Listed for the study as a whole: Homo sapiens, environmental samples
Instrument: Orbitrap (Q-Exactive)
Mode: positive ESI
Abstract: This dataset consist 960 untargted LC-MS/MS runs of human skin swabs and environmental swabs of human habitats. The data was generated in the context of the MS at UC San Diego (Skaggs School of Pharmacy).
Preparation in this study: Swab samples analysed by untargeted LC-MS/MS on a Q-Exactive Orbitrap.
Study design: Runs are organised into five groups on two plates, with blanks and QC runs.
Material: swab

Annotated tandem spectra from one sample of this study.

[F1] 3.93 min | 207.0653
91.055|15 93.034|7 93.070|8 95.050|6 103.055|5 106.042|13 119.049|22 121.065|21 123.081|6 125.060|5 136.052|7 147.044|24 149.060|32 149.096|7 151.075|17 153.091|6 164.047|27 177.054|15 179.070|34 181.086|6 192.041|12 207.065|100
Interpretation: Ion formula C11H11O4+; adduct and structure open. Estimated probability 1.00.
Assigned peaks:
- 91.055 C7H7+
- 93.034 C6H5O+
- 93.070 C7H9+
- 95.050 C6H7O+
- 103.055 C8H7+
- 106.042 C7H6O+•
- 119.049 C8H7O+
- 121.065 C8H9O+
- 125.060 C7H9O2+
- 136.052 C8H8O2+•
- 147.044 C9H7O2+
- 149.060 C9H9O2+
- 151.075 C9H11O2+
- 164.047 C9H8O3+•
- 177.054 C10H9O3+
- 179.070 C10H11O3+
- 192.041 C10H8O4+•
- 207.065 C11H11O4+ (precursor)

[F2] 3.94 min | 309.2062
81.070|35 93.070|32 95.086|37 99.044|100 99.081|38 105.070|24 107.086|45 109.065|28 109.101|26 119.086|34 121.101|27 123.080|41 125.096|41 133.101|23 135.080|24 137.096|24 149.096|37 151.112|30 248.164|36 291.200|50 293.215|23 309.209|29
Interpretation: Ion formula C18H29O4+; adduct and structure open. Estimated probability 1.00.
Assigned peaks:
- 81.070 C6H9+
- 93.070 C7H9+
- 95.086 C7H11+
- 99.044 C5H7O2+
- 99.081 C6H11O+
- 105.070 C8H9+
- 107.086 C8H11+
- 109.065 C7H9O+
- 109.101 C8H13+
- 119.086 C9H11+
- 121.101 C9H13+
- 133.101 C10H13+
- 135.080 C9H11O+
- 137.096 C9H13O+
- 149.096 C10H13O+
- 151.112 C10H15O+
- 309.209 C18H29O4+ (precursor)

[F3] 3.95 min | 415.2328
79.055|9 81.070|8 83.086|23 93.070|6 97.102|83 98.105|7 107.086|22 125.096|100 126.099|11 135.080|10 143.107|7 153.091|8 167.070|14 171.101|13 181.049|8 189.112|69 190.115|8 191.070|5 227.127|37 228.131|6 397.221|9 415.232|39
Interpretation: Ion formula C21H35O8+; adduct and structure open. Estimated probability 0.94.
Assigned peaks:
- 79.055 C6H7+
- 81.070 C6H9+
- 83.086 C6H11+
- 93.070 C7H9+
- 97.102 C7H13+
- 107.086 C8H11+
- 135.080 C9H11O+
- 143.107 C8H15O2+
- 153.091 C9H13O2+
- 167.070 C9H11O3+
- 171.101 C9H15O3+
- 181.049 C9H9O4+
- 189.112 C9H17O4+
- 191.070 C11H11O3+
- 227.127 C12H19O4+
- 397.221 C21H33O7+
- 415.232 C21H35O8+ (precursor)

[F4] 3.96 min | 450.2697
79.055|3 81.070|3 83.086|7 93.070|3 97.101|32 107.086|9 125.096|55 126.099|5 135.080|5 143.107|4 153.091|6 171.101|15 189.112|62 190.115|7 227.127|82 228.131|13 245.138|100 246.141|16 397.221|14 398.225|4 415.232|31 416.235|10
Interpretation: Ion formula probably C21H40NO9+.
Assigned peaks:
- 83.086 C6H11+
- 97.101 C7H13+
- 107.086 C8H11+
- 135.080 C9H11O+
- 143.107 C8H15O2+
- 153.091 C9H13O2+
- 171.101 C9H15O3+
- 189.112 C9H17O4+
- 227.127 C12H19O4+
- 245.138 C12H21O5+
- 397.221 C21H33O7+
- 415.232 C21H35O8+

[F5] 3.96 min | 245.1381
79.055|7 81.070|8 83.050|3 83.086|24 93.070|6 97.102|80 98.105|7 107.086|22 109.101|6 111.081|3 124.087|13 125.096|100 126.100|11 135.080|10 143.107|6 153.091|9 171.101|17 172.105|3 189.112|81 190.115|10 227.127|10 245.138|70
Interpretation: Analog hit: Diethyl 2-methyl-3-oxosuccinate | CCOC(=O)C(=O)C(C)C(=O)OCC | [M+H]+ | delta +42.0470 | +C3H6. (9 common, 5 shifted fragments) That gives C12H20O5 ([M+H]+). The link is tentative. May be an in-source fragment of F4.
Assigned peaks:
- 79.055 C6H7+
- 81.070 C6H9+
- 83.086 C6H11+
- 93.070 C7H9+
- 97.102 C7H13+
- 107.086 C8H11+
- 109.101 C8H13+
- 111.081 C7H11O+
- 135.080 C9H11O+
- 153.091 C9H13O2+
- 171.101 C9H15O3+
- 189.112 C9H17O4+
- 245.138 C12H21O5+ (precursor)

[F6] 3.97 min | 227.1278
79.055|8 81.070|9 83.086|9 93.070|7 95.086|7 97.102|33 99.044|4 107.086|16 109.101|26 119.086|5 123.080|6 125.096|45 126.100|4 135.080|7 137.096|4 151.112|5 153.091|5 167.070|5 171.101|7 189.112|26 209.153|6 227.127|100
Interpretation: Ion formula C12H19O4+; adduct and structure open. May be an in-source fragment. Estimated probability 0.99.
Assigned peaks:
- 79.055 C6H7+
- 81.070 C6H9+
- 83.086 C6H11+
- 93.070 C7H9+
- 95.086 C7H11+
- 97.102 C7H13+
- 99.044 C5H7O2+
- 107.086 C8H11+
- 109.101 C8H13+
- 119.086 C9H11+
- 135.080 C9H11O+
- 137.096 C9H13O+
- 151.112 C10H15O+
- 153.091 C9H13O2+
- 167.070 C9H11O3+
- 171.101 C9H15O3+
- 189.112 C9H17O4+
- 227.127 C12H19O4+ (precursor)

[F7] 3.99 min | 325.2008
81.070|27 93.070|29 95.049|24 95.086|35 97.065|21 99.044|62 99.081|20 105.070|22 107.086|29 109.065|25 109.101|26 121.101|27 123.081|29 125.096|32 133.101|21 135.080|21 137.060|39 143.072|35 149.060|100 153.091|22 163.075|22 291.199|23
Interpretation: Ion formula C18H29O5+; adduct and structure open. Estimated probability 0.99.
Assigned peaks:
- 81.070 C6H9+
- 93.070 C7H9+
- 95.049 C6H7O+
- 95.086 C7H11+
- 97.065 C6H9O+
- 99.044 C5H7O2+
- 99.081 C6H11O+
- 105.070 C8H9+
- 107.086 C8H11+
- 109.065 C7H9O+
- 109.101 C8H13+
- 121.101 C9H13+
- 133.101 C10H13+
- 135.080 C9H11O+
- 137.060 C8H9O2+
- 149.060 C9H9O2+
- 153.091 C9H13O2+
- 163.075 C10H11O2+

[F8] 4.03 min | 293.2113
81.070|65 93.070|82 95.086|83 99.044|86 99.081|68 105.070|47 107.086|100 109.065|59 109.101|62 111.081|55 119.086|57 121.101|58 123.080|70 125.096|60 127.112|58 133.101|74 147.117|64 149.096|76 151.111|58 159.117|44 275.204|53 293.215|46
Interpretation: Ion formula C18H29O3+; adduct and structure open. Estimated probability 1.00.
Assigned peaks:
- 81.070 C6H9+
- 93.070 C7H9+
- 95.086 C7H11+
- 99.044 C5H7O2+
- 99.081 C6H11O+
- 105.070 C8H9+
- 107.086 C8H11+
- 109.065 C7H9O+
- 109.101 C8H13+
- 111.081 C7H11O+
- 119.086 C9H11+
- 121.101 C9H13+
- 127.112 C8H15O+
- 133.101 C10H13+
- 147.117 C11H15+
- 149.096 C10H13O+
- 151.111 C10H15O+
- 159.117 C12H15+
- 293.215 C18H29O3+ (precursor)

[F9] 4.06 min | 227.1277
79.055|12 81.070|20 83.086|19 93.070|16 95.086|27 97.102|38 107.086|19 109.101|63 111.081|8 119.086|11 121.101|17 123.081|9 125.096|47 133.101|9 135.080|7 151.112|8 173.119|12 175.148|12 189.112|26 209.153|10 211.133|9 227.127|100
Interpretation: Ion formula C12H19O4+; adduct and structure open. May be an in-source fragment. Estimated probability 0.99.
Assigned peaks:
- 79.055 C6H7+
- 81.070 C6H9+
- 83.086 C6H11+
- 93.070 C7H9+
- 95.086 C7H11+
- 97.102 C7H13+
- 107.086 C8H11+
- 109.101 C8H13+
- 111.081 C7H11O+
- 119.086 C9H11+
- 121.101 C9H13+
- 133.101 C10H13+
- 135.080 C9H11O+
- 151.112 C10H15O+
- 189.112 C9H17O4+
- 227.127 C12H19O4+ (precursor)

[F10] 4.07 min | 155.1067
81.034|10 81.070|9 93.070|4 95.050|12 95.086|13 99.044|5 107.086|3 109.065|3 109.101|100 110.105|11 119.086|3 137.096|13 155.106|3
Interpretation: Ion formula C9H15O2+; adduct and structure open. Estimated probability 1.00.
Assigned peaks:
- 81.034 C5H5O+
- 81.070 C6H9+
- 93.070 C7H9+
- 95.050 C6H7O+
- 95.086 C7H11+
- 99.044 C5H7O2+
- 109.101 C8H13+
- 137.096 C9H13O+
- 155.106 C9H15O2+ (precursor)

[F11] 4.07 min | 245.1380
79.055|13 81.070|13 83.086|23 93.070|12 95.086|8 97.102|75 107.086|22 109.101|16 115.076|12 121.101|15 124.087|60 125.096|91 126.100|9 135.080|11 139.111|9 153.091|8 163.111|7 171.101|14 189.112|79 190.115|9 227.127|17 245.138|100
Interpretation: Ion formula C12H21O5+; adduct and structure open. Estimated probability 0.99.
Assigned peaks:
- 79.055 C6H7+
- 81.070 C6H9+
- 83.086 C6H11+
- 93.070 C7H9+
- 95.086 C7H11+
- 97.102 C7H13+
- 107.086 C8H11+
- 109.101 C8H13+
- 115.076 C6H11O2+
- 121.101 C9H13+
- 135.080 C9H11O+
- 139.111 C9H15O+
- 153.091 C9H13O2+
- 163.111 C11H15O+
- 171.101 C9H15O3+
- 189.112 C9H17O4+
- 245.138 C12H21O5+ (precursor)

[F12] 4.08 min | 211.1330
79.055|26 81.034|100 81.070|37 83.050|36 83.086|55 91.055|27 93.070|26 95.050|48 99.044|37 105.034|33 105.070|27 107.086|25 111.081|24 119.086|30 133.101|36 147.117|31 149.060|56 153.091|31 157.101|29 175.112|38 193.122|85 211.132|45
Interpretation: Ion formula C12H19O3+; adduct and structure open. Estimated probability 1.00.
Assigned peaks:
- 79.055 C6H7+
- 81.034 C5H5O+
- 81.070 C6H9+
- 83.050 C5H7O+
- 83.086 C6H11+
- 91.055 C7H7+
- 93.070 C7H9+
- 95.050 C6H7O+
- 99.044 C5H7O2+
- 105.034 C7H5O+
- 105.070 C8H9+
- 107.086 C8H11+
- 111.081 C7H11O+
- 119.086 C9H11+
- 133.101 C10H13+
- 147.117 C11H15+
- 149.060 C9H9O2+
- 153.091 C9H13O2+
- 157.101 C12H13+
- 175.112 C12H15O+
- 193.122 C12H17O2+
- 211.132 C12H19O3+ (precursor)

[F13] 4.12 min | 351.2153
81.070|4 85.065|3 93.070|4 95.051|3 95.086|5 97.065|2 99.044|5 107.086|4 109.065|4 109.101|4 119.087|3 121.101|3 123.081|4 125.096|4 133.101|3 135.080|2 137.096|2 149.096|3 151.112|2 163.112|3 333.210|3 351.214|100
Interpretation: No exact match. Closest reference: FA 18:3;O2 ([M+H-H2O]+ 293.2111), shifted by +58.0055 (+C2H2O2). 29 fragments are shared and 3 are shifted. Ion formula C20H31O5+. Treat the relationship as a lead only.
Assigned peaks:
- 81.070 C6H9+
- 85.065 C5H9O+
- 93.070 C7H9+
- 95.086 C7H11+
- 97.065 C6H9O+
- 107.086 C8H11+
- 109.065 C7H9O+
- 109.101 C8H13+
- 121.101 C9H13+
- 133.101 C10H13+
- 135.080 C9H11O+
- 137.096 C9H13O+
- 149.096 C10H13O+
- 151.112 C10H15O+
- 163.112 C11H15O+
- 351.214 C20H31O5+ (precursor)

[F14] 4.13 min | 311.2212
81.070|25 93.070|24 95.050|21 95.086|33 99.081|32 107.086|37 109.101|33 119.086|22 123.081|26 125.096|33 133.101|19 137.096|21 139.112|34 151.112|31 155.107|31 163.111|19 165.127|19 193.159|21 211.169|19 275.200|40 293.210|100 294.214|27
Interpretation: Ion formula C18H31O4+; adduct and structure open. Estimated probability 0.99.
Assigned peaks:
- 81.070 C6H9+
- 93.070 C7H9+
- 95.050 C6H7O+
- 95.086 C7H11+
- 99.081 C6H11O+
- 107.086 C8H11+
- 109.101 C8H13+
- 119.086 C9H11+
- 133.101 C10H13+
- 137.096 C9H13O+
- 139.112 C9H15O+
- 151.112 C10H15O+
- 155.107 C9H15O2+
- 163.111 C11H15O+
- 165.127 C11H17O+
- 193.159 C13H21O+
- 211.169 C13H23O2+
- 275.200 C18H27O2+
- 293.210 C18H29O3+

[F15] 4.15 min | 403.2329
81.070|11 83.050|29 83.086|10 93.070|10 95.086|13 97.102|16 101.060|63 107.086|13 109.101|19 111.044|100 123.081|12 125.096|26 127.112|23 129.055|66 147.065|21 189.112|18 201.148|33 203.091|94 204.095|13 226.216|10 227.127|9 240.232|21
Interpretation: Ion formula probably C20H35O8+. Estimated probability 0.76.
Assigned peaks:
- 81.070 C6H9+
- 83.050 C5H7O+
- 83.086 C6H11+
- 93.070 C7H9+
- 95.086 C7H11+
- 97.102 C7H13+
- 101.060 C5H9O2+
- 107.086 C8H11+
- 109.101 C8H13+
- 111.044 C6H7O2+
- 127.112 C8H15O+
- 129.055 C6H9O3+
- 147.065 C6H11O4+
- 189.112 C9H17O4+
- 201.148 C11H21O3+
- 203.091 C9H15O5+
- 227.127 C12H19O4+

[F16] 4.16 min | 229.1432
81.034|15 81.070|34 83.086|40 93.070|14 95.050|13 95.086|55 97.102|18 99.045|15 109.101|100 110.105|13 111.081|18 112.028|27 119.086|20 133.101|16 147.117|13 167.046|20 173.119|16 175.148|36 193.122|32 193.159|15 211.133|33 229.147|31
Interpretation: Ion formula C12H21O4+; adduct and structure open. Estimated probability 1.00.
Assigned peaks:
- 81.034 C5H5O+
- 81.070 C6H9+
- 83.086 C6H11+
- 93.070 C7H9+
- 95.050 C6H7O+
- 95.086 C7H11+
- 97.102 C7H13+
- 99.045 C5H7O2+
- 109.101 C8H13+
- 111.081 C7H11O+
- 119.086 C9H11+
- 133.101 C10H13+
- 147.117 C11H15+
- 193.122 C12H17O2+
- 211.133 C12H19O3+

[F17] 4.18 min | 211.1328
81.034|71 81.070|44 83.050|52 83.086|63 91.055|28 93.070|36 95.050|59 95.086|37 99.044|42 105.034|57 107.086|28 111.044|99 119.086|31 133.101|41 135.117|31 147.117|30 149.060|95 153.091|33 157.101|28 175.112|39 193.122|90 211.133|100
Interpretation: Ion formula C12H19O3+; adduct and structure open. Estimated probability 1.00.
Assigned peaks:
- 81.034 C5H5O+
- 81.070 C6H9+
- 83.050 C5H7O+
- 83.086 C6H11+
- 91.055 C7H7+
- 93.070 C7H9+
- 95.050 C6H7O+
- 95.086 C7H11+
- 99.044 C5H7O2+
- 105.034 C7H5O+
- 107.086 C8H11+
- 111.044 C6H7O2+
- 119.086 C9H11+
- 133.101 C10H13+
- 135.117 C10H15+
- 147.117 C11H15+
- 149.060 C9H9O2+
- 153.091 C9H13O2+
- 157.101 C12H13+
- 175.112 C12H15O+
- 193.122 C12H17O2+
- 211.133 C12H19O3+ (precursor)

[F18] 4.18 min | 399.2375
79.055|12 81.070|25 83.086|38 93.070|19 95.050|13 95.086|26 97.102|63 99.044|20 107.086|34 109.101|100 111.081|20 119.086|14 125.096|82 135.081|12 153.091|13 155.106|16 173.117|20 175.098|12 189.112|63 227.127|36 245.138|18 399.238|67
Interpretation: Ion C21H35O7+, likely [M+H]+ of C21H34O7; structure open. Estimated probability 0.71.
Assigned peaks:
- 79.055 C6H7+
- 81.070 C6H9+
- 83.086 C6H11+
- 93.070 C7H9+
- 95.050 C6H7O+
- 95.086 C7H11+
- 97.102 C7H13+
- 99.044 C5H7O2+
- 107.086 C8H11+
- 109.101 C8H13+
- 111.081 C7H11O+
- 119.086 C9H11+
- 135.081 C9H11O+
- 153.091 C9H13O2+
- 155.106 C9H15O2+
- 173.117 C9H17O3+
- 189.112 C9H17O4+
- 227.127 C12H19O4+
- 245.138 C12H21O5+
- 399.238 C21H35O7+ (precursor)

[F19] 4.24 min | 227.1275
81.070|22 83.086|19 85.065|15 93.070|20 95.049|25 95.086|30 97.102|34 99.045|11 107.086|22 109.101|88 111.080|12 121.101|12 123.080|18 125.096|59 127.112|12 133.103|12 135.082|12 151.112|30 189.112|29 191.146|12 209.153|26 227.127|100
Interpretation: Ion formula C12H19O4+; adduct and structure open. Estimated probability 0.99.
Assigned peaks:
- 81.070 C6H9+
- 83.086 C6H11+
- 85.065 C5H9O+
- 93.070 C7H9+
- 95.049 C6H7O+
- 95.086 C7H11+
- 97.102 C7H13+
- 107.086 C8H11+
- 109.101 C8H13+
- 111.080 C7H11O+
- 121.101 C9H13+
- 127.112 C8H15O+
- 151.112 C10H15O+
- 189.112 C9H17O4+
- 227.127 C12H19O4+ (precursor)

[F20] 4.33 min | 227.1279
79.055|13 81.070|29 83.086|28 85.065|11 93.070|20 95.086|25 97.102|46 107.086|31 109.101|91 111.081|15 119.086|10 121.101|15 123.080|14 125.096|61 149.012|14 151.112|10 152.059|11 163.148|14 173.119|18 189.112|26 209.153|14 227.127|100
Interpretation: Ion formula C12H19O4+; adduct and structure open. Estimated probability 0.99.
Assigned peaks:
- 79.055 C6H7+
- 81.070 C6H9+
- 83.086 C6H11+
- 85.065 C5H9O+
- 93.070 C7H9+
- 95.086 C7H11+
- 97.102 C7H13+
- 107.086 C8H11+
- 109.101 C8H13+
- 111.081 C7H11O+
- 119.086 C9H11+
- 121.101 C9H13+
- 151.112 C10H15O+
- 189.112 C9H17O4+
- 227.127 C12H19O4+ (precursor)

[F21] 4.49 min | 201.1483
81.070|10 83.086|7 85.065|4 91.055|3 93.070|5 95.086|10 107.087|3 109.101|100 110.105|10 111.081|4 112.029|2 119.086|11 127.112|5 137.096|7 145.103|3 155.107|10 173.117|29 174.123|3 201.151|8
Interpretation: Ion C11H21O3+, likely [M+H]+ of C11H20O3; structure open. Likely class: Fatty Acyls. Estimated probability 0.98.
Possible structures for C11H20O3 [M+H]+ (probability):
- Ethyl 9-oxononanoate, CCOC(=O)CCCCCCCC=O 0.27
- none of these 0.73
Assigned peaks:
- 81.070 C6H9+
- 83.086 C6H11+
- 85.065 C5H9O+
- 93.070 C7H9+
- 95.086 C7H11+
- 109.101 C8H13+
- 111.081 C7H11O+
- 119.086 C9H11+
- 127.112 C8H15O+
- 137.096 C9H13O+
- 155.107 C9H15O2+
- 173.117 C9H17O3+
- 201.151 C11H21O3+ (precursor)

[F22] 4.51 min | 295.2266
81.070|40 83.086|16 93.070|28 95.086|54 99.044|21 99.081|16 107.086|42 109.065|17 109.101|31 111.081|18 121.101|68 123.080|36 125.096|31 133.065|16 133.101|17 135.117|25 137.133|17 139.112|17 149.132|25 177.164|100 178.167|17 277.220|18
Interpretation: Ion C18H31O3+, likely [M+H]+ of C18H30O3; structure open. Estimated probability 0.94.
Assigned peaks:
- 81.070 C6H9+
- 83.086 C6H11+
- 93.070 C7H9+
- 95.086 C7H11+
- 99.044 C5H7O2+
- 99.081 C6H11O+
- 107.086 C8H11+
- 109.065 C7H9O+
- 109.101 C8H13+
- 111.081 C7H11O+
- 121.101 C9H13+
- 133.065 C9H9O+
- 133.101 C10H13+
- 135.117 C10H15+
- 137.133 C10H17+
- 139.112 C9H15O+
- 149.132 C11H17+
- 177.164 C13H21+

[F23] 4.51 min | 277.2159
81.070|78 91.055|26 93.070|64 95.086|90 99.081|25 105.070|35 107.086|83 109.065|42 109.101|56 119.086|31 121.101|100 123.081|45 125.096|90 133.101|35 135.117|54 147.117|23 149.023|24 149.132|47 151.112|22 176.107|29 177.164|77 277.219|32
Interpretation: Ion formula C18H29O2+; adduct and structure open. Estimated probability 1.00.
Assigned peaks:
- 81.070 C6H9+
- 91.055 C7H7+
- 93.070 C7H9+
- 95.086 C7H11+
- 99.081 C6H11O+
- 105.070 C8H9+
- 107.086 C8H11+
- 109.065 C7H9O+
- 109.101 C8H13+
- 119.086 C9H11+
- 121.101 C9H13+
- 133.101 C10H13+
- 135.117 C10H15+
- 147.117 C11H15+
- 149.132 C11H17+
- 151.112 C10H15O+
- 177.164 C13H21+
- 277.219 C18H29O2+ (precursor)

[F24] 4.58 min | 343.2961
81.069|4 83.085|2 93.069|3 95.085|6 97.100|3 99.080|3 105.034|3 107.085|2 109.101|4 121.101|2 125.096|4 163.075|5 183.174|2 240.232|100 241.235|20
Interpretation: Ion formula C19H39N2O3+; adduct and structure open. Estimated probability 1.00.
Assigned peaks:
- 95.085 C7H11+
- 163.075 C10H11O2+
- 240.232 C15H30NO+

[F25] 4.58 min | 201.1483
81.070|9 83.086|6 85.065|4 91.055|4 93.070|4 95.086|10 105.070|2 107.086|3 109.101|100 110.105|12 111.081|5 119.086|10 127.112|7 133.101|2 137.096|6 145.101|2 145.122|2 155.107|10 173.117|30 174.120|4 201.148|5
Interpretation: Ion C11H21O3+, likely [M+H]+ of C11H20O3; structure open. Likely class: Fatty Acyls. Estimated probability 0.97.
Possible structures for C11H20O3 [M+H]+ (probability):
- Ethyl 9-oxononanoate, CCOC(=O)CCCCCCCC=O 0.27
- none of these 0.73
Assigned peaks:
- 81.070 C6H9+
- 83.086 C6H11+
- 91.055 C7H7+
- 93.070 C7H9+
- 95.086 C7H11+
- 109.101 C8H13+
- 111.081 C7H11O+
- 119.086 C9H11+
- 127.112 C8H15O+
- 137.096 C9H13O+
- 155.107 C9H15O2+
- 173.117 C9H17O3+
- 201.148 C11H21O3+ (precursor)
